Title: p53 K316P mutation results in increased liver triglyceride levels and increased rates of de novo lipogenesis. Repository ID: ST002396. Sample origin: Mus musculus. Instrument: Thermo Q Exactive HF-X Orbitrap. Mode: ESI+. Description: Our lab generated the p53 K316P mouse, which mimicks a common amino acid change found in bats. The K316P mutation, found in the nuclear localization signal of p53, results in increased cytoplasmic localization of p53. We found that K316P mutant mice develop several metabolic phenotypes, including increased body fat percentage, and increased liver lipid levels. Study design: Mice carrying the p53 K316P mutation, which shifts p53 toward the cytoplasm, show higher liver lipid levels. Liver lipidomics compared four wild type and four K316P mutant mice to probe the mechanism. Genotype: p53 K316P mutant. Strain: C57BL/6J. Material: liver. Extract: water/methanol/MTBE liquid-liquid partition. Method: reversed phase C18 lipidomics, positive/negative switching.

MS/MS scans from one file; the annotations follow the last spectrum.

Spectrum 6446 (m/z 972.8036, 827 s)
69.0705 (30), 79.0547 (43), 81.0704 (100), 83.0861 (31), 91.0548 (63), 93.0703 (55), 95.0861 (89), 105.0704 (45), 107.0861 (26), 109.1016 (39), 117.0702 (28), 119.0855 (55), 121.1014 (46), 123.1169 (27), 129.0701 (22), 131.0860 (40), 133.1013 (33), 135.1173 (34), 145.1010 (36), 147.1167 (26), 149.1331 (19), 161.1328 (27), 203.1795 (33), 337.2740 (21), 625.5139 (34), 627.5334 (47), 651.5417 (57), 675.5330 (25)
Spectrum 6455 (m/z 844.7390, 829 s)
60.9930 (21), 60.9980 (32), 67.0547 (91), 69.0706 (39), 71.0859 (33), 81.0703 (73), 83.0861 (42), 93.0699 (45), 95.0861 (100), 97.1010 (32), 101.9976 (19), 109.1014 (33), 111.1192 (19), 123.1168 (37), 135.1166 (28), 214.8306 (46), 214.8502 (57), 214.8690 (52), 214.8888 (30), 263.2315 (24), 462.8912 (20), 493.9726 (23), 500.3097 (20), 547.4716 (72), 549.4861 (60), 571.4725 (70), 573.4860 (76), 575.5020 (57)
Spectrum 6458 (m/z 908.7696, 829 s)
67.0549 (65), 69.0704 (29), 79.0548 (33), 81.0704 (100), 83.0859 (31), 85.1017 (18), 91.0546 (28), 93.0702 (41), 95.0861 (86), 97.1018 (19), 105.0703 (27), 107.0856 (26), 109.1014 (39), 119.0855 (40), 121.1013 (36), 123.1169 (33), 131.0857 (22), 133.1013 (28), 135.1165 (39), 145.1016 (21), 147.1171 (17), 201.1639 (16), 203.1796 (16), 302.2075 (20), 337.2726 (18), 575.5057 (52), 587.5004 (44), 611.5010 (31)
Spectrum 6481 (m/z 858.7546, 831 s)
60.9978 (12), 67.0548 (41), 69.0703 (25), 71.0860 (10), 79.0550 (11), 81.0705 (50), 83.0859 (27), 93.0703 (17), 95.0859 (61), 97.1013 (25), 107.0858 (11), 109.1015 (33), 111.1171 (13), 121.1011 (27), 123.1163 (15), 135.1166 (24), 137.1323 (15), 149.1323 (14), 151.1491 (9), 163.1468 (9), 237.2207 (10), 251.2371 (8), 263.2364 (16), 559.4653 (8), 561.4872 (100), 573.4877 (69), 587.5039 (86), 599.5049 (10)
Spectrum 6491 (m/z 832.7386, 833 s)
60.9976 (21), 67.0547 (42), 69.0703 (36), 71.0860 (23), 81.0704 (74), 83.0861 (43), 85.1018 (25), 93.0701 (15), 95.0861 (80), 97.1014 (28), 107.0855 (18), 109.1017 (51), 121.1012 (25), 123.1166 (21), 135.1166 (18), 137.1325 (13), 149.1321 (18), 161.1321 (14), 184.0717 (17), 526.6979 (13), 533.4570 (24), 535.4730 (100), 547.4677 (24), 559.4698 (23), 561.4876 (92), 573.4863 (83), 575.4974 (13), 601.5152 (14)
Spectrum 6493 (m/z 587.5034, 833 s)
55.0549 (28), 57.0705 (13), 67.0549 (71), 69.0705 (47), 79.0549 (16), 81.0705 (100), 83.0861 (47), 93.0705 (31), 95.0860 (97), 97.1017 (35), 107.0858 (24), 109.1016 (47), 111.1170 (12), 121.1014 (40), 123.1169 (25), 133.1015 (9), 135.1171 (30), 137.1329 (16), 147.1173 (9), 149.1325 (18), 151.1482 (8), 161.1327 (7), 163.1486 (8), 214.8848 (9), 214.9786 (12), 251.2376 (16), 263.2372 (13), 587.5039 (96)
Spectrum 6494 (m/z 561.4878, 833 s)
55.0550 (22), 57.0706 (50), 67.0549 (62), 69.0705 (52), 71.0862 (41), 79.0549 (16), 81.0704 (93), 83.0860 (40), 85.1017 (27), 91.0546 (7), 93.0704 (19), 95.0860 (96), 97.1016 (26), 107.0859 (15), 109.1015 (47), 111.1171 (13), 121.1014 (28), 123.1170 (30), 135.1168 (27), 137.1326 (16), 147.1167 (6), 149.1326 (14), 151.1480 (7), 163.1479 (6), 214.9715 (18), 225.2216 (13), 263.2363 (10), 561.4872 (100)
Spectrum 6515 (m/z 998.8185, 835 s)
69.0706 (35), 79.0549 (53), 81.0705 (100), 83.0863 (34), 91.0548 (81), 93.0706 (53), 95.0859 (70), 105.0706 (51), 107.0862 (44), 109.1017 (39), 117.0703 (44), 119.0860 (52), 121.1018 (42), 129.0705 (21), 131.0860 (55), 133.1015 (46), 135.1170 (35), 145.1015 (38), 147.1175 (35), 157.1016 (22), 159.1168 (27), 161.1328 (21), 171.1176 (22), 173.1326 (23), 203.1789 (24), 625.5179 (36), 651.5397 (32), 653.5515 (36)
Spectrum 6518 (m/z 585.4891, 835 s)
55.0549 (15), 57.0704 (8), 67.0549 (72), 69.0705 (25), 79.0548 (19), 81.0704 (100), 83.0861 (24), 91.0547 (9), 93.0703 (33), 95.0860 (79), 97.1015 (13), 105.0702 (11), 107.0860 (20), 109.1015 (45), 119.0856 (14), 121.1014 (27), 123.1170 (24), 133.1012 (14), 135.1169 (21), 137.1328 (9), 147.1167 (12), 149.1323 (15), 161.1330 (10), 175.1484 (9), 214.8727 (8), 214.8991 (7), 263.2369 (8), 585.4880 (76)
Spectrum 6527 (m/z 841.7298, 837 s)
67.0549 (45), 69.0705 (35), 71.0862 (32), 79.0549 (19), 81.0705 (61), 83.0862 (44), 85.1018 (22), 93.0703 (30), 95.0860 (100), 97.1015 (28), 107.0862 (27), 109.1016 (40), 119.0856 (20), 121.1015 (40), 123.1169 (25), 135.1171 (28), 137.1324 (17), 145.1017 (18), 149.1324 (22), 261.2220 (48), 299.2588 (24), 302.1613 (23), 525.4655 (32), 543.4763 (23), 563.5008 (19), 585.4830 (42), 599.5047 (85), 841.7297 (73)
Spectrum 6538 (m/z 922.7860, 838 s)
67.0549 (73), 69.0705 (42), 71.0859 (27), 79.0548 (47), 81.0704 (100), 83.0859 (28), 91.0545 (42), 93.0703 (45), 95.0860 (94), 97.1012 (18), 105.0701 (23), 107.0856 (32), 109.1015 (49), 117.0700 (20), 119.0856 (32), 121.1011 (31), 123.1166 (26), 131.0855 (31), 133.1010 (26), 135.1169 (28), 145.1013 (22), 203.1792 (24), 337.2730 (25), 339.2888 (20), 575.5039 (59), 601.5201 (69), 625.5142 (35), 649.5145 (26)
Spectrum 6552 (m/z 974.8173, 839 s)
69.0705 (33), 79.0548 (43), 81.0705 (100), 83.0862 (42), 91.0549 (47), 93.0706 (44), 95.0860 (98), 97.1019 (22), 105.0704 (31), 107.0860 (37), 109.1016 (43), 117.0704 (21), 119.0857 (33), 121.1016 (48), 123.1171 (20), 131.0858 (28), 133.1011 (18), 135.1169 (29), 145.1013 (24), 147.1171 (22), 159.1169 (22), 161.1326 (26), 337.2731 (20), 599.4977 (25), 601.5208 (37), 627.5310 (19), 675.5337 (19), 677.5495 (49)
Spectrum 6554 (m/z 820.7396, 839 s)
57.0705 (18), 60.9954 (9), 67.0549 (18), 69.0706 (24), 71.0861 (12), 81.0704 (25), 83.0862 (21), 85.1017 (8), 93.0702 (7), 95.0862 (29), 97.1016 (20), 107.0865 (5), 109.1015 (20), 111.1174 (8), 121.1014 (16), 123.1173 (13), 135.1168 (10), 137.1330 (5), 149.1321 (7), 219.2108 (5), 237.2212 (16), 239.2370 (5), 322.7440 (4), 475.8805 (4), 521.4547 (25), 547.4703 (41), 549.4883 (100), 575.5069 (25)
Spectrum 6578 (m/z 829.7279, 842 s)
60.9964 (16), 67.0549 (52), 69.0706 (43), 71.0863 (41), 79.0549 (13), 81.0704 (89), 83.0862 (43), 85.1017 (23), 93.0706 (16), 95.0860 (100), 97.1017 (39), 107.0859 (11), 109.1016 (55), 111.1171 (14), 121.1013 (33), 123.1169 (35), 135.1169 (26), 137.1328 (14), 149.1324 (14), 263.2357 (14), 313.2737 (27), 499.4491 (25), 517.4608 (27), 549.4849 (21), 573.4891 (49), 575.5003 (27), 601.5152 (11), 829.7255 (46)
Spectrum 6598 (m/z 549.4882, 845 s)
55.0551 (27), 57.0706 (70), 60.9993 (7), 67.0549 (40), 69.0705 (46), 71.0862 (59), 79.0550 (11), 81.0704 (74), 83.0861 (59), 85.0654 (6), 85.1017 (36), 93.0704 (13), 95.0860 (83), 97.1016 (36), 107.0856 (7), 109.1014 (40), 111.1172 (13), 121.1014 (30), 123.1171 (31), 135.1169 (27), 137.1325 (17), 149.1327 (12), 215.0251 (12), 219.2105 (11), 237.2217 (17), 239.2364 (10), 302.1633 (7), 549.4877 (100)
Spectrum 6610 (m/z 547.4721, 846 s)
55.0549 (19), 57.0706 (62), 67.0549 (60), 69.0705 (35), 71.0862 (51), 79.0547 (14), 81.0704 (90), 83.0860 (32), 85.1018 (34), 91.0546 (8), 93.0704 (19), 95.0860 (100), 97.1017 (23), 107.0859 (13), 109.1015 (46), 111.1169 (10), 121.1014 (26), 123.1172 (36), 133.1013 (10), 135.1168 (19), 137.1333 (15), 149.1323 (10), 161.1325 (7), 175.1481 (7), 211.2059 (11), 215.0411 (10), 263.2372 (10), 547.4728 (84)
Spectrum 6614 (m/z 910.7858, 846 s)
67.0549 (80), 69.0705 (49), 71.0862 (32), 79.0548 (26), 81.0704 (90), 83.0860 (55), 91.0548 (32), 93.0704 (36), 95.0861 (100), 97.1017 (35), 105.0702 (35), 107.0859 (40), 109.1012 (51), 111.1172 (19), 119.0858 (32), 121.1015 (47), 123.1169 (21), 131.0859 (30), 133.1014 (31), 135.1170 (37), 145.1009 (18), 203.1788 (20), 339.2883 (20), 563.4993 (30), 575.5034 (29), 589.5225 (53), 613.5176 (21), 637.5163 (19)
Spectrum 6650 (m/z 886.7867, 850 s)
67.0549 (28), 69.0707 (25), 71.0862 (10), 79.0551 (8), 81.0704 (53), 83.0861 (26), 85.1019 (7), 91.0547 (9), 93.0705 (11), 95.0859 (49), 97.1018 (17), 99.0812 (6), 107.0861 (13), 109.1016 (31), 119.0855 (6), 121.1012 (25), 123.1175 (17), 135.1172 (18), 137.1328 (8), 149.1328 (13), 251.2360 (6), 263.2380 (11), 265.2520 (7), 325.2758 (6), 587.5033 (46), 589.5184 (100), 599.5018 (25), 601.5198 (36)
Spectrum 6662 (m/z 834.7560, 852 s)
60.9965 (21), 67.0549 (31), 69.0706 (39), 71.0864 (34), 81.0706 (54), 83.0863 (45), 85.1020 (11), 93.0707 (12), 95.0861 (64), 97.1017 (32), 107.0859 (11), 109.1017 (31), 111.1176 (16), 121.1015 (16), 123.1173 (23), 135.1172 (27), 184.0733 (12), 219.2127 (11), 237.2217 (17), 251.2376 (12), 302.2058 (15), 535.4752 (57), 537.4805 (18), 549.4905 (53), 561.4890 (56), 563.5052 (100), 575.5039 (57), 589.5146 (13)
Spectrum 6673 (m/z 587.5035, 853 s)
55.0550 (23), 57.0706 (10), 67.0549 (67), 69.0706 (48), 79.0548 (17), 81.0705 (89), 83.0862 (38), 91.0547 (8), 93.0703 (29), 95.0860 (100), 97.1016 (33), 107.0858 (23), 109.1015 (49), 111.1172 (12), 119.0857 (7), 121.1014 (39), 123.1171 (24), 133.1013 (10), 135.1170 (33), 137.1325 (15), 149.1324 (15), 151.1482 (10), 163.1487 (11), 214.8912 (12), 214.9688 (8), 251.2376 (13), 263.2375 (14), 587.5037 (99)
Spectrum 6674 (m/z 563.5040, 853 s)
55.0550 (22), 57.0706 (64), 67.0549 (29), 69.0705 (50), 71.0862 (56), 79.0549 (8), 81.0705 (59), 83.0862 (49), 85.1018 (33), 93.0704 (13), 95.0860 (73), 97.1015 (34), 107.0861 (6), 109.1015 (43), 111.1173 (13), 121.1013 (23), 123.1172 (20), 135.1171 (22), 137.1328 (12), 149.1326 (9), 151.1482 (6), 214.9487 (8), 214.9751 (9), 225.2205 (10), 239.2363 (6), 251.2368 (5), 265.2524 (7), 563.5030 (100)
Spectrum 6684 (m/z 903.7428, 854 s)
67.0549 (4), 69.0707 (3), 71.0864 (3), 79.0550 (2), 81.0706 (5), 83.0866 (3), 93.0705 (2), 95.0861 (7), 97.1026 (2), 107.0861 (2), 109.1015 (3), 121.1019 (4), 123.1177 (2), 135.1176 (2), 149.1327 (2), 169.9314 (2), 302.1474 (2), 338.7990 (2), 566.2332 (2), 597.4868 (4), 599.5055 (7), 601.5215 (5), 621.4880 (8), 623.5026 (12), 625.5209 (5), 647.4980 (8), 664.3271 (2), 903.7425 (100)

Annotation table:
6446 (972.8036): The ion is C63H106NO6+. Class: Glycerolipids. Confidence 1.00.
Peaks:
69.0705: C5H9+
79.0547: C6H7+
81.0704: C6H9+
83.0861: C6H11+
91.0548: C7H7+
93.0703: C7H9+
95.0861: C7H11+
105.0704: C8H9+
107.0861: C8H11+
109.1016: C8H13+
117.0702: C9H9+
119.0855: C9H11+
121.1014: C9H13+
123.1169: C9H15+
129.0701: C10H9+
131.0860: C10H11+
133.1013: C10H13+
135.1173: C10H15+
145.1010: C11H13+
147.1167: C11H15+
149.1331: C11H17+
161.1328: C12H17+
203.1795: C15H23+
337.2740: C21H37O3+
651.5417: C46H69NO+•
6455 (844.7390): Lipid: TG 50:4 (C53H94O6, [M+NH4]+).
Peaks:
60.9930: CHO3+
67.0547: C5H7+
69.0706: C5H9+
71.0859: C5H11+
81.0703: C6H9+
83.0861: C6H11+
93.0699: C7H9+
95.0861: C7H11+
97.1010: C7H13+
109.1014: C8H13+
123.1168: C9H15+
135.1166: C10H15+
571.4725: C37H63O4+
6458 (908.7696): Ion formula probably C58H102NO6+.
Peaks:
67.0549: C5H7+
69.0704: C5H9+
79.0548: C6H7+
81.0704: C6H9+
83.0859: C6H11+
85.1017: C6H13+
91.0546: C7H7+
93.0702: C7H9+
95.0861: C7H11+
97.1018: C7H13+
105.0703: C8H9+
107.0856: C8H11+
109.1014: C8H13+
119.0855: C9H11+
121.1013: C9H13+
123.1169: C9H15+
131.0857: C10H11+
133.1013: C10H13+
135.1165: C10H15+
145.1016: C11H13+
147.1171: C11H15+
201.1639: C15H21+
203.1796: C15H23+
575.5057: C37H67O4+
6481 (858.7546): Level 3: TG 51:4 | C54H96O6 | [M+NH4]+.
Peaks:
67.0548: C5H7+
69.0703: C5H9+
71.0860: C5H11+
79.0550: C6H7+
81.0705: C6H9+
83.0859: C6H11+
93.0703: C7H9+
95.0859: C7H11+
97.1013: C7H13+
107.0858: C8H11+
109.1015: C8H13+
111.1171: C8H15+
121.1011: C9H13+
123.1163: C9H15+
135.1166: C10H15+
137.1323: C10H17+
149.1323: C11H17+
151.1491: C11H19+
251.2371: C17H31O+
573.4877: C37H65O4+
587.5039: C38H67O4+
599.5049: C39H67O4+
6491 (832.7386): Lipid: TG 49:3 (C52H94O6, [M+NH4]+).
Peaks:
67.0547: C5H7+
69.0703: C5H9+
71.0860: C5H11+
81.0704: C6H9+
83.0861: C6H11+
85.1018: C6H13+
93.0701: C7H9+
95.0861: C7H11+
97.1014: C7H13+
107.0855: C8H11+
109.1017: C8H13+
121.1012: C9H13+
123.1166: C9H15+
135.1166: C10H15+
137.1325: C10H17+
149.1321: C11H17+
161.1321: C12H17+
533.4570: C34H61O4+
535.4730: C34H63O4+
561.4876: C36H65O4+
6493 (587.5034): The ion is C38H67O4+. Class: Glycerolipids. Confidence 0.97.
Peaks:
55.0549: C4H7+
57.0705: C4H9+
67.0549: C5H7+
69.0705: C5H9+
79.0549: C6H7+
81.0705: C6H9+
83.0861: C6H11+
93.0705: C7H9+
95.0860: C7H11+
97.1017: C7H13+
107.0858: C8H11+
109.1016: C8H13+
111.1170: C8H15+
121.1014: C9H13+
123.1169: C9H15+
133.1015: C10H13+
135.1171: C10H15+
137.1329: C10H17+
147.1173: C11H15+
149.1325: C11H17+
151.1482: C11H19+
161.1327: C12H17+
163.1486: C12H19+
251.2376: C17H31O+
263.2372: C18H31O+
587.5039: C38H67O4+ precursor
6494 (561.4878): The ion is C36H65O4+. Confidence 1.00.
Peaks:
55.0550: C4H7+
57.0706: C4H9+
67.0549: C5H7+
69.0705: C5H9+
71.0862: C5H11+
79.0549: C6H7+
81.0704: C6H9+
83.0860: C6H11+
85.1017: C6H13+
91.0546: C7H7+
93.0704: C7H9+
95.0860: C7H11+
97.1016: C7H13+
107.0859: C8H11+
109.1015: C8H13+
111.1171: C8H15+
121.1014: C9H13+
123.1170: C9H15+
135.1168: C10H15+
137.1326: C10H17+
147.1167: C11H15+
149.1326: C11H17+
151.1480: C11H19+
163.1479: C12H19+
225.2216: C15H29O+
561.4872: C36H65O4+ precursor
6515 (998.8185): The ion is C65H108NO6+. Class: Glycerolipids.
Peaks:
69.0706: C5H9+
79.0549: C6H7+
81.0705: C6H9+
83.0863: C6H11+
91.0548: C7H7+
93.0706: C7H9+
95.0859: C7H11+
105.0706: C8H9+
107.0862: C8H11+
109.1017: C8H13+
117.0703: C9H9+
119.0860: C9H11+
121.1018: C9H13+
129.0705: C10H9+
131.0860: C10H11+
133.1015: C10H13+
135.1170: C10H15+
145.1015: C11H13+
147.1175: C11H15+
157.1016: C12H13+
159.1168: C12H15+
161.1328: C12H17+
171.1176: C13H15+
173.1326: C13H17+
653.5515: C43H73O4+
6518 (585.4891): The ion is C38H65O4+. Class: Glycerolipids.
Peaks:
55.0549: C4H7+
57.0704: C4H9+
67.0549: C5H7+
69.0705: C5H9+
79.0548: C6H7+
81.0704: C6H9+
83.0861: C6H11+
91.0547: C7H7+
93.0703: C7H9+
95.0860: C7H11+
97.1015: C7H13+
105.0702: C8H9+
107.0860: C8H11+
109.1015: C8H13+
119.0856: C9H11+
121.1014: C9H13+
123.1170: C9H15+
133.1012: C10H13+
135.1169: C10H15+
137.1328: C10H17+
147.1167: C11H15+
149.1323: C11H17+
161.1330: C12H17+
175.1484: C13H19+
263.2369: C18H31O+
585.4880: C38H65O4+ precursor
6527 (841.7298): Ion formula probably C54H97O6+.
Peaks:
67.0549: C5H7+
69.0705: C5H9+
71.0862: C5H11+
79.0549: C6H7+
81.0705: C6H9+
83.0862: C6H11+
85.1018: C6H13+
93.0703: C7H9+
95.0860: C7H11+
97.1015: C7H13+
107.0862: C8H11+
109.1016: C8H13+
119.0856: C9H11+
121.1015: C9H13+
123.1169: C9H15+
135.1171: C10H15+
137.1324: C10H17+
145.1017: C11H13+
149.1324: C11H17+
261.2220: C18H29O+
299.2588: C18H35O3+
599.5047: C39H67O4+
841.7297: C54H97O6+ precursor
6538 (922.7860): Ion formula probably C59H104NO6+.
Peaks:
67.0549: C5H7+
69.0705: C5H9+
71.0859: C5H11+
79.0548: C6H7+
81.0704: C6H9+
83.0859: C6H11+
91.0545: C7H7+
93.0703: C7H9+
95.0860: C7H11+
97.1012: C7H13+
105.0701: C8H9+
107.0856: C8H11+
109.1015: C8H13+
117.0700: C9H9+
119.0856: C9H11+
121.1011: C9H13+
123.1166: C9H15+
131.0855: C10H11+
133.1010: C10H13+
135.1169: C10H15+
145.1013: C11H13+
575.5039: C37H67O4+
601.5201: C39H69O4+
6552 (974.8173): triacylglycerol; TG 60:9; C63H104O6; [M+NH4]+.
Peaks:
69.0705: C5H9+
79.0548: C6H7+
81.0705: C6H9+
83.0862: C6H11+
91.0549: C7H7+
93.0706: C7H9+
95.0860: C7H11+
97.1019: C7H13+
105.0704: C8H9+
107.0860: C8H11+
109.1016: C8H13+
117.0704: C9H9+
119.0857: C9H11+
121.1016: C9H13+
123.1171: C9H15+
131.0858: C10H11+
133.1011: C10H13+
135.1169: C10H15+
145.1013: C11H13+
147.1171: C11H15+
159.1169: C12H15+
161.1326: C12H17+
601.5208: C39H69O4+
6554 (820.7396): Level 3: TG 48:2 | C51H94O6 | [M+NH4]+. Only the total of carbons and double bonds is known.
Peaks:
57.0705: C4H9+
67.0549: C5H7+
69.0706: C5H9+
71.0861: C5H11+
81.0704: C6H9+
83.0862: C6H11+
85.1017: C6H13+
93.0702: C7H9+
95.0862: C7H11+
97.1016: C7H13+
107.0865: C8H11+
109.1015: C8H13+
111.1174: C8H15+
121.1014: C9H13+
123.1173: C9H15+
135.1168: C10H15+
137.1330: C10H17+
149.1321: C11H17+
219.2108: C16H27+
237.2212: C16H29O+
239.2370: C16H31O+
549.4883: C35H65O4+
575.5069: C37H67O4+
6578 (829.7279): Ion formula probably C53H97O6+.
Peaks:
67.0549: C5H7+
69.0706: C5H9+
71.0863: C5H11+
79.0549: C6H7+
81.0704: C6H9+
83.0862: C6H11+
85.1017: C6H13+
93.0706: C7H9+
95.0860: C7H11+
97.1017: C7H13+
107.0859: C8H11+
109.1016: C8H13+
111.1171: C8H15+
121.1013: C9H13+
123.1169: C9H15+
135.1169: C10H15+
137.1328: C10H17+
149.1324: C11H17+
313.2737: C19H37O3+
573.4891: C37H65O4+
829.7255: C53H97O6+ precursor
6598 (549.4882): The ion is C35H65O4+. Class: Glycerolipids.
Peaks:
55.0551: C4H7+
57.0706: C4H9+
67.0549: C5H7+
69.0705: C5H9+
71.0862: C5H11+
79.0550: C6H7+
81.0704: C6H9+
83.0861: C6H11+
85.0654: C5H9O+
85.1017: C6H13+
93.0704: C7H9+
95.0860: C7H11+
97.1016: C7H13+
107.0856: C8H11+
109.1014: C8H13+
111.1172: C8H15+
121.1014: C9H13+
123.1171: C9H15+
135.1169: C10H15+
137.1325: C10H17+
149.1327: C11H17+
237.2217: C16H29O+
549.4877: C35H65O4+ precursor
6610 (547.4721): C35H63O4+; most likely C35H64O5 as [M+H-H2O]+. No structure assigned. Class: Glycerolipids.
Peaks:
55.0549: C4H7+
57.0706: C4H9+
67.0549: C5H7+
69.0705: C5H9+
71.0862: C5H11+
79.0547: C6H7+
81.0704: C6H9+
83.0860: C6H11+
85.1018: C6H13+
91.0546: C7H7+
93.0704: C7H9+
95.0860: C7H11+
97.1017: C7H13+
107.0859: C8H11+
109.1015: C8H13+
111.1169: C8H15+
121.1014: C9H13+
123.1172: C9H15+
133.1013: C10H13+
135.1168: C10H15+
137.1333: C10H17+
149.1323: C11H17+
161.1325: C12H17+
175.1481: C13H19+
211.2059: C14H27O+
263.2372: C18H31O+
547.4728: C35H63O4+ precursor
6614 (910.7858): Level 3: TG 55:6 | C58H100O6 | [M+NH4]+.
Peaks:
67.0549: C5H7+
69.0705: C5H9+
71.0862: C5H11+
79.0548: C6H7+
81.0704: C6H9+
83.0860: C6H11+
91.0548: C7H7+
93.0704: C7H9+
95.0861: C7H11+
97.1017: C7H13+
105.0702: C8H9+
107.0859: C8H11+
109.1012: C8H13+
111.1172: C8H15+
119.0858: C9H11+
121.1015: C9H13+
123.1169: C9H15+
131.0859: C10H11+
133.1014: C10H13+
135.1170: C10H15+
145.1009: C11H13+
575.5034: C37H67O4+
589.5225: C38H69O4+
6650 (886.7867): Lipid: TG 53:4 (C56H100O6, [M+NH4]+).
Peaks:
67.0549: C5H7+
69.0707: C5H9+
71.0862: C5H11+
79.0551: C6H7+
81.0704: C6H9+
83.0861: C6H11+
85.1019: C6H13+
91.0547: C7H7+
93.0705: C7H9+
95.0859: C7H11+
97.1018: C7H13+
99.0812: C6H11O+
107.0861: C8H11+
109.1016: C8H13+
119.0855: C9H11+
121.1012: C9H13+
123.1175: C9H15+
135.1172: C10H15+
137.1328: C10H17+
149.1328: C11H17+
263.2380: C18H31O+
325.2758: C20H37O3+
587.5033: C38H67O4+
601.5198: C39H69O4+
6662 (834.7560): Lipid: TG 49:2 (C52H96O6, [M+NH4]+).
Peaks:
67.0549: C5H7+
69.0706: C5H9+
71.0864: C5H11+
81.0706: C6H9+
83.0863: C6H11+
85.1020: C6H13+
93.0707: C7H9+
95.0861: C7H11+
97.1017: C7H13+
107.0859: C8H11+
109.1017: C8H13+
111.1176: C8H15+
121.1015: C9H13+
123.1173: C9H15+
135.1172: C10H15+
237.2217: C16H29O+
251.2376: C17H31O+
535.4752: C34H63O4+
549.4905: C35H65O4+
561.4890: C36H65O4+
563.5052: C36H67O4+
575.5039: C37H67O4+
6673 (587.5035): The ion is C38H67O4+. Class: Glycerolipids.
Peaks:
55.0550: C4H7+
57.0706: C4H9+
67.0549: C5H7+
69.0706: C5H9+
79.0548: C6H7+
81.0705: C6H9+
83.0862: C6H11+
91.0547: C7H7+
93.0703: C7H9+
95.0860: C7H11+
97.1016: C7H13+
107.0858: C8H11+
109.1015: C8H13+
111.1172: C8H15+
119.0857: C9H11+
121.1014: C9H13+
123.1171: C9H15+
133.1013: C10H13+
135.1170: C10H15+
137.1325: C10H17+
149.1324: C11H17+
151.1482: C11H19+
163.1487: C12H19+
251.2376: C17H31O+
263.2375: C18H31O+
587.5037: C38H67O4+ precursor
6674 (563.5040): The ion is C36H67O4+. Class: Glycerolipids.
Peaks:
55.0550: C4H7+
57.0706: C4H9+
67.0549: C5H7+
69.0705: C5H9+
71.0862: C5H11+
79.0549: C6H7+
81.0705: C6H9+
83.0862: C6H11+
85.1018: C6H13+
93.0704: C7H9+
95.0860: C7H11+
97.1015: C7H13+
107.0861: C8H11+
109.1015: C8H13+
111.1173: C8H15+
121.1013: C9H13+
123.1172: C9H15+
135.1171: C10H15+
137.1328: C10H17+
149.1326: C11H17+
151.1482: C11H19+
251.2368: C17H31O+
265.2524: C18H33O+
563.5030: C36H67O4+ precursor
6684 (903.7428): C57H100NaO6+; most likely C57H100O6 as [M+Na]+. No structure assigned. Class: Glycerolipids. Confidence 0.94.
Peaks:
67.0549: C5H7+
69.0707: C5H9+
71.0864: C5H11+
79.0550: C6H7+
81.0706: C6H9+
83.0866: C6H11+
93.0705: C7H9+
95.0861: C7H11+
107.0861: C8H11+
109.1015: C8H13+
121.1019: C9H13+
123.1177: C9H15+
135.1176: C10H15+
149.1327: C11H17+
597.4868: C37H66NaO4+
601.5215: C39H69O4+
623.5026: C39H68NaO4+
903.7425: C57H100NaO6+ precursor
